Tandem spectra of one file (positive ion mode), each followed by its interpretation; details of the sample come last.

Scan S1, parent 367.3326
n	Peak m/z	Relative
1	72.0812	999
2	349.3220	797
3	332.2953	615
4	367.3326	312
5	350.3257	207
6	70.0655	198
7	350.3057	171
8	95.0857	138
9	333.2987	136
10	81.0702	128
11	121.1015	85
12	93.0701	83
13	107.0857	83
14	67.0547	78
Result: The ion is C22H43N2O2+. Confidence 0.99. RT = 239 s.
Assigned peaks: 367.3326 precursor; 350.3057 C22H40NO2+ (NH3 lost); 349.3220 C22H41N2O+ (H2O lost); 332.2953 C22H38NO+ (H2O + NH3 lost); 107.0857 C8H11+; 95.0857 C7H11+; 93.0701 C7H9+; 81.0702 C6H9+; 72.0812 C4H10N+; 70.0655 C4H8N+; 67.0547 C5H7+

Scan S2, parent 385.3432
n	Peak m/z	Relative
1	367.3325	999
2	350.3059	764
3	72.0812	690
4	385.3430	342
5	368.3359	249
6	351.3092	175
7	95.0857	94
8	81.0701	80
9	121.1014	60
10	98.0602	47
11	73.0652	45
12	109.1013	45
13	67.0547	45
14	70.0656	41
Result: Ion C22H45N2O3+, likely [M+H]+ of C22H44N2O3; structure open. Confidence 0.98. RT = 239 s.
Assigned peaks: 385.3430 precursor; 367.3325 C22H43N2O2+ (H2O lost); 350.3059 C22H40NO2+ (H2O + NH3 lost); 109.1013 C8H13+; 98.0602 C5H8NO+; 95.0857 C7H11+; 81.0701 C6H9+; 73.0652 C4H9O+; 72.0812 C4H10N+; 70.0656 C4H8N+; 67.0547 C5H7+

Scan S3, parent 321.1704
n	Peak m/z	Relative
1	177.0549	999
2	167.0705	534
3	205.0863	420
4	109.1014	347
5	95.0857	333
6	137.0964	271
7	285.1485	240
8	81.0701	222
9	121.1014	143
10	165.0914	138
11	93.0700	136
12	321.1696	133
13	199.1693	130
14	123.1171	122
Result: The ion is C18H25O5+. Confidence 0.99. RT = 239 s.
Assigned peaks: 321.1696 precursor; 285.1485 C18H21O3+ (2 H2O lost); 205.0863 C12H13O3+; 177.0549 C10H9O3+; 167.0705 C9H11O3+; 165.0914 C10H13O2+; 137.0964 C9H13O+; 123.1171 C9H15+; 109.1014 C8H13+; 95.0857 C7H11+; 93.0700 C7H9+; 81.0701 C6H9+

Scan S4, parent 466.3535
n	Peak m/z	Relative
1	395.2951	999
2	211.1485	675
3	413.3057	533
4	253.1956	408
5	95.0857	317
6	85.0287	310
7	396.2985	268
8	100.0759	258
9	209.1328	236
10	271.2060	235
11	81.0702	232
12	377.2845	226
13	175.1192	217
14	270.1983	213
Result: The ion is C27H48NO5+. Class: Steroids and steroid derivatives. Confidence 1.00. RT = 240 s.
Assigned peaks: 413.3057 C27H41O3+ (2 H2O + NH3 lost); 395.2951 C27H39O2+ (H9NO3 lost); 377.2845 C27H37O+ (H11NO4 lost); 253.1956 C19H25+; 211.1485 C16H19+; 209.1328 C16H17+; 95.0857 C7H11+; 85.0287 C4H5O2+; 81.0702 C6H9+

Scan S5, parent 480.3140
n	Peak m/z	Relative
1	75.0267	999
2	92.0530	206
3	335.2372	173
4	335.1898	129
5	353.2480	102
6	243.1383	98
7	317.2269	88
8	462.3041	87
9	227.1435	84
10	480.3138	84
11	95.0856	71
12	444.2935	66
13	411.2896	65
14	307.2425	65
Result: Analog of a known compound (CSCCNC1CCC2(C)C(C1)CC(O)C1C2CC(O)C2(C)C(C(C)CCC(=O)O)CCC12); mass difference -2.0157, -H2. Formula C27H45NO4S, [M+H]+. Treat the relationship as a lead only. RT = 240 s.
Assigned peaks: 480.3138 precursor; 462.3041 C27H44NO3S+ (H2O lost); 444.2935 C27H42NO2S+ (2 H2O lost); 353.2480 C24H33O2+; 335.2372 C24H31O+; 317.2269 C24H29+; 243.1383 C16H19O2+; 227.1435 C16H19O+; 95.0856 C7H11+; 92.0530 C3H10NS+; 75.0267 C3H7S+

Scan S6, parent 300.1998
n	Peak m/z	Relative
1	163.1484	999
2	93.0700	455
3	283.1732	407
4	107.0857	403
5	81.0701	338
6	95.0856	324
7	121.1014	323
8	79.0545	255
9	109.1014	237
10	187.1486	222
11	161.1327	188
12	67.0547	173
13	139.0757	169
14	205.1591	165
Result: The ion is C16H30NO2S+. Confidence 0.93. RT = 241 s.
Assigned peaks: 283.1732 C16H27O2S+ (NH3 lost); 205.1591 C14H21O+ (C2H9NOS lost); 187.1486 C14H19+; 163.1484 C12H19+; 161.1327 C12H17+; 139.0757 C8H11O2+; 109.1014 C8H13+; 107.0857 C8H11+; 95.0856 C7H11+; 93.0700 C7H9+; 81.0701 C6H9+; 79.0545 C6H7+; 67.0547 C5H7+

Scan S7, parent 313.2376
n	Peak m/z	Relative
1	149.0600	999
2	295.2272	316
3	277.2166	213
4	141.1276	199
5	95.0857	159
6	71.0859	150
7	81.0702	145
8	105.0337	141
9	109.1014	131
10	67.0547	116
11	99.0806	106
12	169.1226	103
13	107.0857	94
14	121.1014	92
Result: Ion C18H33O4+, likely [M+H]+ of C18H32O4; structure open. Confidence 0.80. RT = 242 s.
Assigned peaks: 295.2272 C18H31O3+ (H2O lost); 277.2166 C18H29O2+ (2 H2O lost); 169.1226 C10H17O2+; 149.0600 C9H9O2+; 141.1276 C9H17O+; 109.1014 C8H13+; 107.0857 C8H11+; 105.0337 C7H5O+; 99.0806 C6H11O+; 95.0857 C7H11+; 81.0702 C6H9+; 71.0859 C5H11+; 67.0547 C5H7+

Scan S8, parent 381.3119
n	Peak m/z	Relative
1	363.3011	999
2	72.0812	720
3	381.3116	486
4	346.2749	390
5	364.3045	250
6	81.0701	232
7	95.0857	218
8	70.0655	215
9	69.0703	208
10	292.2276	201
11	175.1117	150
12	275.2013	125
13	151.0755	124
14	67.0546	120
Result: The ion is C22H41N2O3+. Confidence 0.92. RT = 244 s.
Assigned peaks: 381.3116 precursor; 363.3011 C22H39N2O2+ (H2O lost); 346.2749 C22H36NO2+ (H2O + NH3 lost); 292.2276 C18H30NO2+ (C4H11NO lost); 175.1117 C12H15O+; 151.0755 C9H11O2+; 95.0857 C7H11+; 81.0701 C6H9+; 72.0812 C4H10N+; 70.0655 C4H8N+; 69.0703 C5H9+; 67.0546 C5H7+

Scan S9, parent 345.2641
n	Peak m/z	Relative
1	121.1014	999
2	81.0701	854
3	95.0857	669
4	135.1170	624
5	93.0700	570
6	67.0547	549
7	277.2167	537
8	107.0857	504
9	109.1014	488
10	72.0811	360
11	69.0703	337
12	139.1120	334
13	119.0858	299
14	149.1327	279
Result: Ion C19H37O5+, likely [M+H]+ of C19H36O5; structure open. Class: Fatty Acyls. Confidence 0.97. RT = 244 s.
Assigned peaks: 277.2167 C18H29O2+ (CH8O3 lost); 149.1327 C11H17+; 139.1120 C9H15O+; 135.1170 C10H15+; 119.0858 C9H11+; 109.1014 C8H13+; 107.0857 C8H11+; 95.0857 C7H11+; 93.0700 C7H9+; 81.0701 C6H9+; 69.0703 C5H9+; 67.0547 C5H7+

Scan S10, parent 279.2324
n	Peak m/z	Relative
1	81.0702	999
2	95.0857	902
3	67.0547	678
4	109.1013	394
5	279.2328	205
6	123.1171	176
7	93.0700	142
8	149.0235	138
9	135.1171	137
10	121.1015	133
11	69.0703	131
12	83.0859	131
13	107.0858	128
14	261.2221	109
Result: The ion is C18H31O2+. Confidence 1.00. RT = 246 s.
Assigned peaks: 279.2328 precursor; 261.2221 C18H29O+ (H2O lost); 135.1171 C10H15+; 123.1171 C9H15+; 109.1013 C8H13+; 107.0858 C8H11+; 95.0857 C7H11+; 93.0700 C7H9+; 83.0859 C6H11+; 81.0702 C6H9+; 69.0703 C5H9+; 67.0547 C5H7+

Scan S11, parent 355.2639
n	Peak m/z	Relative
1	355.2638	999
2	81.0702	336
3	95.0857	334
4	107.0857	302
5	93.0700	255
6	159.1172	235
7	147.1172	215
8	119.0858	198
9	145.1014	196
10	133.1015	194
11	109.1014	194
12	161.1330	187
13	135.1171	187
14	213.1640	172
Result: The ion is C24H35O2+. Class: Steroids and steroid derivatives. Confidence 1.00. RT = 248 s.
Assigned peaks: 355.2638 precursor; 213.1640 C16H21+; 161.1330 C12H17+; 159.1172 C12H15+; 147.1172 C11H15+; 145.1014 C11H13+; 135.1171 C10H15+; 133.1015 C10H13+; 119.0858 C9H11+; 109.1014 C8H13+; 107.0857 C8H11+; 95.0857 C7H11+; 93.0700 C7H9+; 81.0702 C6H9+

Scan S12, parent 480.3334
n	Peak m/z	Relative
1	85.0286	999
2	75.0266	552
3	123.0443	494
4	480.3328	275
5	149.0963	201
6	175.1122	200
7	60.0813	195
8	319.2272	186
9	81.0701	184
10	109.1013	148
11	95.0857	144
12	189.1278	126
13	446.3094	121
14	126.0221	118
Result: Lipid: CAR 20:4;O2 (C27H45NO6, [M+H]+). The places of the oxygens and of any double bond are not determined. RT = 249 s.
Assigned peaks: 480.3328 precursor; 319.2272 C20H31O3+; 189.1278 C13H17O+; 175.1122 C12H15O+; 149.0963 C10H13O+; 123.0443 C7H7O2+; 109.1013 C8H13+; 95.0857 C7H11+; 85.0286 C4H5O2+; 81.0701 C6H9+; 60.0813 C3H10N+

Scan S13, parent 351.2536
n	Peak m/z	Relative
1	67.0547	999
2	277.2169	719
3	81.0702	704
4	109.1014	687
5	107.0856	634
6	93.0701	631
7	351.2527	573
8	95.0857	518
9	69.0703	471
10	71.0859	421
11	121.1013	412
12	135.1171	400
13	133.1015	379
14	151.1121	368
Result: The ion is C21H35O4+. Confidence 1.00. RT = 249 s.
Assigned peaks: 351.2527 precursor; 277.2169 C18H29O2+ (C3H6O2 lost); 151.1121 C10H15O+; 135.1171 C10H15+; 133.1015 C10H13+; 109.1014 C8H13+; 107.0856 C8H11+; 95.0857 C7H11+; 93.0701 C7H9+; 81.0702 C6H9+; 71.0859 C5H11+; 69.0703 C5H9+; 67.0547 C5H7+

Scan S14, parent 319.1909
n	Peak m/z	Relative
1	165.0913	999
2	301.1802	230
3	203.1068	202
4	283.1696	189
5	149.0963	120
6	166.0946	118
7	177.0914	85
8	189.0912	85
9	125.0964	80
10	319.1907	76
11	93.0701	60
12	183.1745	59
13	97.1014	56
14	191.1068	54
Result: The ion is C19H27O4+. Confidence 1.00. RT = 250 s.
Assigned peaks: 319.1907 precursor; 301.1802 C19H25O3+ (H2O lost); 283.1696 C19H23O2+ (2 H2O lost); 203.1068 C13H15O2+; 191.1068 C12H15O2+; 189.0912 C12H13O2+; 183.1745 C12H23O+; 177.0914 C11H13O2+; 165.0913 C10H13O2+; 149.0963 C10H13O+; 125.0964 C8H13O+; 97.1014 C7H13+; 93.0701 C7H9+

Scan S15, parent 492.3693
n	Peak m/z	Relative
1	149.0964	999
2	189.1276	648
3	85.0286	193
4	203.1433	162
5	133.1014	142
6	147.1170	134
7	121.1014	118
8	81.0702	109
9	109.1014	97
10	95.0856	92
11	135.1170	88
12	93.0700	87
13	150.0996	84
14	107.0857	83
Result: Ion formula probably C29H50NO5+. Confidence 0.78. RT = 252 s.
Assigned peaks: 203.1433 C14H19O+; 189.1276 C13H17O+; 149.0964 C10H13O+; 147.1170 C11H15+; 135.1170 C10H15+; 133.1014 C10H13+; 109.1014 C8H13+; 107.0857 C8H11+; 95.0856 C7H11+; 93.0700 C7H9+; 85.0286 C4H5O2+; 81.0702 C6H9+

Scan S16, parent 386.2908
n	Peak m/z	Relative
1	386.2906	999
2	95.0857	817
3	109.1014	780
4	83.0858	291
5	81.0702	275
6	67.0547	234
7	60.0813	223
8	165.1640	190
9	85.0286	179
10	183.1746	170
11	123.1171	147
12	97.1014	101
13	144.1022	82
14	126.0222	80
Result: The ion is C21H40NO5+. Confidence 1.00. RT = 253 s.
Assigned peaks: 386.2906 precursor; 183.1746 C12H23O+; 165.1640 C12H21+; 144.1022 C7H14NO2+; 123.1171 C9H15+; 109.1014 C8H13+; 97.1014 C7H13+; 95.0857 C7H11+; 85.0286 C4H5O2+; 83.0858 C6H11+; 81.0702 C6H9+; 67.0547 C5H7+; 60.0813 C3H10N+

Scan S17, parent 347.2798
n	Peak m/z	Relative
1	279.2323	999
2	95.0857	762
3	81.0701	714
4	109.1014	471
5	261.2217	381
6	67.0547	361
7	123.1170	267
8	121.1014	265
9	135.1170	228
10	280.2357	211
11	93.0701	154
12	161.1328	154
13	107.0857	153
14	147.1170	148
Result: Ion C19H39O5+, likely [M+H]+ of C19H38O5; structure open. Class: Fatty Acyls. Confidence 0.99. RT = 253 s.
Ranked candidates for C19H38O5 [M+H]+: methyl 9,10,18-trihydroxyoctadecanoate, COC(=O)CCCCCCCC(O)C(O)CCCCCCCCO 4%; 9,18-dihydroxy-10-methoxyoctadecanoic acid, COC(CCCCCCCCO)C(O)CCCCCCCC(=O)O 4%; 10,18-dihydroxy-9-methoxyoctadecanoic acid, COC(CCCCCCCC(=O)O)C(O)CCCCCCCCO 4%; other 88%
Assigned peaks: 279.2323 C18H31O2+ (CH8O3 lost); 261.2217 C18H29O+ (CH10O4 lost); 161.1328 C12H17+; 147.1170 C11H15+; 135.1170 C10H15+; 123.1170 C9H15+; 109.1014 C8H13+; 107.0857 C8H11+; 95.0857 C7H11+; 93.0701 C7H9+; 81.0701 C6H9+; 67.0547 C5H7+

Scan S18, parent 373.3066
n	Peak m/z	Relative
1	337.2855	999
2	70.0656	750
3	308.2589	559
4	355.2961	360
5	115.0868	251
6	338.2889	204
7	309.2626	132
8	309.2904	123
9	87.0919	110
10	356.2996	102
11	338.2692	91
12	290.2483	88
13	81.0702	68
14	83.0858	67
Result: Ion C20H41N2O4+, likely [M+H]+ of C20H40N2O4; structure open. Confidence 0.97. RT = 253 s.
Assigned peaks: 355.2961 C20H39N2O3+ (H2O lost); 338.2692 C20H36NO3+ (H2O + NH3 lost); 337.2855 C20H37N2O2+ (2 H2O lost); 309.2904 C19H37N2O+ (CH2O2 + H2O lost); 308.2589 C19H34NO2+ (CH7NO2 lost); 290.2483 C19H32NO+ (CH9NO3 lost); 115.0868 C5H11N2O+; 87.0919 C4H11N2+; 83.0858 C6H11+; 81.0702 C6H9+; 70.0656 C4H8N+

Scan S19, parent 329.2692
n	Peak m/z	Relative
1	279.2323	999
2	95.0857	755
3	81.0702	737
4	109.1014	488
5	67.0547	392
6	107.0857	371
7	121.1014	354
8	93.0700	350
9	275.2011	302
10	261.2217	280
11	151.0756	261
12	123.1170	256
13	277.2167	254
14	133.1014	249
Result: Level 3: related to the [M+H]+ ion of 8-hydroxy-8-(3-octyloxiran-2-yl)octanoic acid, CCCCCCCCC1OC1C(O)CCCCCCC(=O)O, with +CH2 (+14.0157 Da). So [M+H]+ of C19H36O4. The scaffold is a hypothesis. RT = 253 s.
Assigned peaks: 279.2323 C18H31O2+ (CH6O2 lost); 261.2217 C18H29O+ (CH8O3 lost); 133.1014 C10H13+; 123.1170 C9H15+; 109.1014 C8H13+; 107.0857 C8H11+; 95.0857 C7H11+; 93.0700 C7H9+; 81.0702 C6H9+

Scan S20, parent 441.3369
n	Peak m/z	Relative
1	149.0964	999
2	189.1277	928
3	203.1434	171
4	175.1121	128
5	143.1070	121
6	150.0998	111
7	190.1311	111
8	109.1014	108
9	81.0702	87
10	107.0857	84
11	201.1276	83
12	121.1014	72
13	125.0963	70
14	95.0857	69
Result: The ion is C29H45O3+. Class: Prenol lipids. Confidence 0.93. RT = 254 s.
Assigned peaks: 203.1434 C14H19O+; 201.1276 C14H17O+; 189.1277 C13H17O+; 175.1121 C12H15O+; 149.0964 C10H13O+; 143.1070 C8H15O2+; 125.0963 C8H13O+; 109.1014 C8H13+; 107.0857 C8H11+; 95.0857 C7H11+; 81.0702 C6H9+

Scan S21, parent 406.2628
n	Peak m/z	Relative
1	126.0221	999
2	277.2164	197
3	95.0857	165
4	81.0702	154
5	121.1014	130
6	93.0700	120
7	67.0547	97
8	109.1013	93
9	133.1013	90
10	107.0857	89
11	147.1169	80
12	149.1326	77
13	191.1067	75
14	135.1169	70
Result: Ion C20H40NO5S+, likely [M+H]+ of C20H39NO5S; structure open. Class: Fatty Acyls. Confidence 0.89. RT = 255 s.
Assigned peaks: 277.2164 C18H29O2+; 191.1067 C12H15O2+; 149.1326 C11H17+; 147.1169 C11H15+; 135.1169 C10H15+; 133.1013 C10H13+; 126.0221 C2H8NO3S+; 109.1013 C8H13+; 107.0857 C8H11+; 95.0857 C7H11+; 93.0700 C7H9+; 81.0702 C6H9+; 67.0547 C5H7+

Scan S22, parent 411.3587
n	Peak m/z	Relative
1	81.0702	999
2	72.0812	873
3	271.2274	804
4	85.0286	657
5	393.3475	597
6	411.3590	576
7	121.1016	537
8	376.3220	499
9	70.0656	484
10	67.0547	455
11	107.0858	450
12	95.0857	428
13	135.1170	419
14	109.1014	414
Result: Ion formula probably C24H47N2O3+. Confidence 0.54. RT = 255 s.
Assigned peaks: 411.3590 precursor; 393.3475 C24H45N2O2+ (H2O lost); 376.3220 C24H42NO2+ (H2O + NH3 lost); 271.2274 C16H31O3+; 135.1170 C10H15+; 109.1014 C8H13+; 107.0858 C8H11+; 95.0857 C7H11+; 85.0286 C4H5O2+; 81.0702 C6H9+; 72.0812 C4H10N+; 70.0656 C4H8N+; 67.0547 C5H7+

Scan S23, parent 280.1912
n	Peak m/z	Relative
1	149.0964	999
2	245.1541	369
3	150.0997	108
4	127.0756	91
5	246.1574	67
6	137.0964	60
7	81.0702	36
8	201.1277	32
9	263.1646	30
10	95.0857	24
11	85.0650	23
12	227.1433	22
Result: The ion is C16H26NO3+. Confidence 1.00. RT = 255 s.
Assigned peaks: 245.1541 C16H21O2+ (H2O + NH3 lost); 149.0964 C10H13O+; 137.0964 C9H13O+; 127.0756 C7H11O2+

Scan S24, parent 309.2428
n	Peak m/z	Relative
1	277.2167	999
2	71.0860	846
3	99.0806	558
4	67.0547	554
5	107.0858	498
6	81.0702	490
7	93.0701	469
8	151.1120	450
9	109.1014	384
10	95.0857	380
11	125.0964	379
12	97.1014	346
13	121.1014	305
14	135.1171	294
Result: The ion is C19H33O3+. Confidence 1.00. RT = 256 s.
Assigned peaks: 277.2167 C18H29O2+ (CH4O lost); 151.1120 C10H15O+; 135.1171 C10H15+; 125.0964 C8H13O+; 109.1014 C8H13+; 107.0858 C8H11+; 99.0806 C6H11O+; 97.1014 C7H13+; 95.0857 C7H11+; 93.0701 C7H9+; 81.0702 C6H9+; 71.0860 C5H11+; 67.0547 C5H7+

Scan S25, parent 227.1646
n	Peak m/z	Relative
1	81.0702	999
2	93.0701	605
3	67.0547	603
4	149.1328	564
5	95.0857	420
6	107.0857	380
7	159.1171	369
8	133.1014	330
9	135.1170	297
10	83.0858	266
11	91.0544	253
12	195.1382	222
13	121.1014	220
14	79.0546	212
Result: The ion is C13H23O3+. Class: Fatty Acyls. Confidence 1.00. RT = 257 s.
Assigned peaks: 195.1382 C12H19O2+ (CH4O lost); 159.1171 C12H15+ (CH8O3 lost); 149.1328 C11H17+ (C2H6O3 lost); 135.1170 C10H15+ (C3H8O3 lost); 133.1014 C10H13+ (C3H10O3 lost); 107.0857 C8H11+; 95.0857 C7H11+; 93.0701 C7H9+; 91.0544 C7H7+; 83.0858 C6H11+; 81.0702 C6H9+; 79.0546 C6H7+; 67.0547 C5H7+

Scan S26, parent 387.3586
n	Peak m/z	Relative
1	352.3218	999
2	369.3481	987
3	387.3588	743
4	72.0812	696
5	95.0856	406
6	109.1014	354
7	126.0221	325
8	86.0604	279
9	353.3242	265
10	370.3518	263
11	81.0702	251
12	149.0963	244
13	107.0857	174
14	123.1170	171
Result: Ion C22H47N2O3+, likely [M+H]+ of C22H46N2O3; structure open. Confidence 0.90. RT = 258 s.
Assigned peaks: 387.3588 precursor; 369.3481 C22H45N2O2+ (H2O lost); 352.3218 C22H42NO2+ (H2O + NH3 lost); 149.0963 C10H13O+; 123.1170 C9H15+; 109.1014 C8H13+; 107.0857 C8H11+; 95.0856 C7H11+; 86.0604 C4H8NO+; 81.0702 C6H9+; 72.0812 C4H10N+

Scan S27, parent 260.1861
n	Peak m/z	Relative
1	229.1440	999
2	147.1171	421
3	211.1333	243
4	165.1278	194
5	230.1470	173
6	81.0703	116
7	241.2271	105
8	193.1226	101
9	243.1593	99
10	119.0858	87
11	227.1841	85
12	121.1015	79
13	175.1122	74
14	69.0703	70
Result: The ion is C13H26NO4+. Confidence 1.00. RT = 258 s.
Assigned peaks: 243.1593 C13H23O4+ (NH3 lost); 229.1440 C12H21O4+ (CH5N lost); 211.1333 C12H19O3+ (CH7NO lost); 193.1226 C12H17O2+ (CH9NO2 lost); 175.1122 C12H15O+ (CH11NO3 lost); 165.1278 C11H17O+ (C2H9NO3 lost); 147.1171 C11H15+; 119.0858 C9H11+; 81.0703 C6H9+; 69.0703 C5H9+

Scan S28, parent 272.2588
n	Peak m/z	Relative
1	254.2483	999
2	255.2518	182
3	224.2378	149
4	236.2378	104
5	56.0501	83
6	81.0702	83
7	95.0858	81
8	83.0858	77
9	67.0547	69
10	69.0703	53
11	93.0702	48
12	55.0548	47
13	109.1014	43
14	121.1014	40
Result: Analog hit: SPB 17:1;O2 | [M+H]+ | delta -14.0157 | -CH2. So [M+H]+ of C16H33NO2. Likely change: one CH2 fewer (demethylated form or lower homolog). The link is tentative. RT = 258 s.
Assigned peaks: 254.2483 C16H32NO+ (H2O lost); 236.2378 C16H30N+ (2 H2O lost); 224.2378 C15H30N+ (CH4O2 lost); 109.1014 C8H13+; 95.0858 C7H11+; 93.0702 C7H9+; 83.0858 C6H11+; 81.0702 C6H9+; 69.0703 C5H9+; 67.0547 C5H7+; 56.0501 C3H6N+; 55.0548 C4H7+

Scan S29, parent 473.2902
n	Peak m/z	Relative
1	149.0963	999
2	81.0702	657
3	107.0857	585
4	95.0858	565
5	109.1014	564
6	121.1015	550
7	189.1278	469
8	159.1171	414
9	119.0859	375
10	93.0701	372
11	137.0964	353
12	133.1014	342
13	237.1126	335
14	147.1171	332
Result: Ion formula probably C28H41O6+. Confidence 0.88. RT = 259 s.
Assigned peaks: 237.1126 C13H17O4+; 189.1278 C13H17O+; 159.1171 C12H15+; 149.0963 C10H13O+; 147.1171 C11H15+; 137.0964 C9H13O+; 133.1014 C10H13+; 119.0859 C9H11+; 109.1014 C8H13+; 107.0857 C8H11+; 95.0858 C7H11+; 93.0701 C7H9+; 81.0702 C6H9+

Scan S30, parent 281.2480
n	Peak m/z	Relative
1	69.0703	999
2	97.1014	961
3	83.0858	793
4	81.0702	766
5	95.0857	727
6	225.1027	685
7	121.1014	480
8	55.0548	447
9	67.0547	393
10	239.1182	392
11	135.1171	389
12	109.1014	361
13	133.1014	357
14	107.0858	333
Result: The ion is C18H33O2+. Class: Fatty Acyls. Confidence 1.00. RT = 259 s.
Assigned peaks: 135.1171 C10H15+; 133.1014 C10H13+; 109.1014 C8H13+; 107.0858 C8H11+; 97.1014 C7H13+; 95.0857 C7H11+; 83.0858 C6H11+; 81.0702 C6H9+; 69.0703 C5H9+; 67.0547 C5H7+; 55.0548 C4H7+

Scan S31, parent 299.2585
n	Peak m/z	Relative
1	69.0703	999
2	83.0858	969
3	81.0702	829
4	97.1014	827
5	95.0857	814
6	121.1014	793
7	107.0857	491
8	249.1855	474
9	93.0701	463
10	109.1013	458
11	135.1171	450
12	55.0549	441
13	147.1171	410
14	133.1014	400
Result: The ion is C18H35O3+. Confidence 1.00. RT = 259 s.
Assigned peaks: 147.1171 C11H15+; 135.1171 C10H15+; 133.1014 C10H13+; 109.1013 C8H13+; 107.0857 C8H11+; 97.1014 C7H13+; 95.0857 C7H11+; 93.0701 C7H9+; 83.0858 C6H11+; 81.0702 C6H9+; 69.0703 C5H9+; 55.0549 C4H7+

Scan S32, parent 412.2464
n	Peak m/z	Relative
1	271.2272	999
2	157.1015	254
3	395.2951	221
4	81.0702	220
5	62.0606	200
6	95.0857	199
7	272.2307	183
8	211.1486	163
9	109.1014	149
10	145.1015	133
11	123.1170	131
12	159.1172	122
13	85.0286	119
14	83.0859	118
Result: LPE 13:0, C18H38NO7P, [M+H]+; lysophosphatidylethanolamine by its class-specific fragments. RT = 260 s.
Assigned peaks: 271.2272 C16H31O3+; 211.1486 C16H19+; 159.1172 C12H15+; 157.1015 C12H13+; 145.1015 C11H13+; 123.1170 C9H15+; 109.1014 C8H13+; 95.0857 C7H11+; 85.0286 C4H5O2+; 83.0859 C6H11+; 81.0702 C6H9+; 62.0606 C2H8NO+

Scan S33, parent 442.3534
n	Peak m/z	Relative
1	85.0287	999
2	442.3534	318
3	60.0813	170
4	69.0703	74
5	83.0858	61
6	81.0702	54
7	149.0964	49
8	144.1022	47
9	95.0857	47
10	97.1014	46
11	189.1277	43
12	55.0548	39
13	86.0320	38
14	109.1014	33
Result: Lipid: CAR 18:1;O (C25H47NO5, [M+H]+). RT = 260 s.
Assigned peaks: 442.3534 precursor; 189.1277 C13H17O+; 149.0964 C10H13O+; 144.1022 C7H14NO2+; 97.1014 C7H13+; 95.0857 C7H11+; 85.0287 C4H5O2+; 83.0858 C6H11+; 81.0702 C6H9+; 69.0703 C5H9+; 60.0813 C3H10N+

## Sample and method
Organism: Mus musculus
Instrument: Q Exactive
Method: C18 positive mode DDA Q Exactive
Material: feces
Dataset: Maternal Infant Mouse Antibiotics
